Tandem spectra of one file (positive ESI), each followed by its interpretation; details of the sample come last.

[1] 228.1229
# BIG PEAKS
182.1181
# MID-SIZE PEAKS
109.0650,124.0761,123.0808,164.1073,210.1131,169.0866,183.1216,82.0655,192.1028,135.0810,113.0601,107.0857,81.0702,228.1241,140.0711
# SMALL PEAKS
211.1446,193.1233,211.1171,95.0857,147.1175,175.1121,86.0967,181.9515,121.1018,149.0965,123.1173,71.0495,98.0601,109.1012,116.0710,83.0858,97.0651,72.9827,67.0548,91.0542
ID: C11H18NO4+; most likely C11H17NO4 as [M+H]+. No structure assigned. Estimated probability 0.92. RT = 179 s.
Chance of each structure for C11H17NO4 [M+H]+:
2-amino-8-methylidene-7,9-dioxodecanoic acid, C=C(C(C)=O)C(=O)CCCCC(N)C(=O)O 0.06
1-(5-oxohexanoyl)pyrrolidine-2-carboxylic acid, CC(=O)CCCC(=O)N1CCCC1C(=O)O 0.05
something else 0.89
Fragment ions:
228.1241 precursor
210.1131 C11H16NO3+
192.1028 C11H14NO2+
182.1181 C10H16NO2+
169.0866 C9H13O3+
164.1073 C10H14NO+
140.0711 C7H10NO2+
135.0810 C9H11O+
124.0761 C7H10NO+
123.0808 C8H11O+
113.0601 C6H9O2+
109.0650 C7H9O+
107.0857 C8H11+
95.0857 C7H11+
86.0967 C5H12N+
82.0655 C5H8N+
81.0702 C6H9+

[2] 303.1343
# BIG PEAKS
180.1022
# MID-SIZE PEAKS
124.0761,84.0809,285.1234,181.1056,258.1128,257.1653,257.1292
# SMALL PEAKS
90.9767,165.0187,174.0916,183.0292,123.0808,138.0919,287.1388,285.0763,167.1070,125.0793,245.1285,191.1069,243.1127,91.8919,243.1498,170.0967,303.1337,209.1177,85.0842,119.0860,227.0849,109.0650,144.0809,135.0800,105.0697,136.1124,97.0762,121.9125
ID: C16H19N2O4+; most likely C16H18N2O4 as [M+H]+. No structure assigned. Estimated probability 0.70. RT = 181 s.
Fragment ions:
303.1337 precursor
285.1234 C16H17N2O3+
258.1128 C15H16NO3+
257.1292 C15H17N2O2+
180.1022 C10H14NO2+
174.0916 C11H12NO+
165.0187 C8H5O4+
124.0761 C7H10NO+
84.0809 C5H10N+

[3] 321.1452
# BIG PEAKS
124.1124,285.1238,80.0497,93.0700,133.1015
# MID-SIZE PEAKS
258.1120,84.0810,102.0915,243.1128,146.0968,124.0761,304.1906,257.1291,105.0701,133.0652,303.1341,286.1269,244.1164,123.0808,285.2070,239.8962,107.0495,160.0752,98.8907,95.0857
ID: Ion formula probably C16H21N2O5+. Estimated probability 0.55. RT = 181 s.
Fragment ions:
303.1341 C16H19N2O4+
285.1238 C16H17N2O3+
258.1120 C15H16NO3+
257.1291 C15H17N2O2+
243.1128 C14H15N2O2+
160.0752 C10H10NO+
146.0968 C10H12N+
133.1015 C10H13+
133.0652 C9H9O+
124.1124 C8H14N+
124.0761 C7H10NO+
123.0808 C8H11O+
107.0495 C7H7O+
105.0701 C8H9+
102.0915 C5H12NO+
95.0857 C7H11+
93.0700 C7H9+
84.0810 C5H10N+
80.0497 C5H6N+

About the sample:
Organism: Homo sapiens
Instrument: Q Exactive
Preparation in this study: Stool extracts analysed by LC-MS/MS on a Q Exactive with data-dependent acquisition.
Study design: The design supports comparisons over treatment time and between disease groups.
Sample metadata: material: feces; clinical group: Crohn's disease; time: week 14
Project: Untargeted Metabolomics Samples UCSD
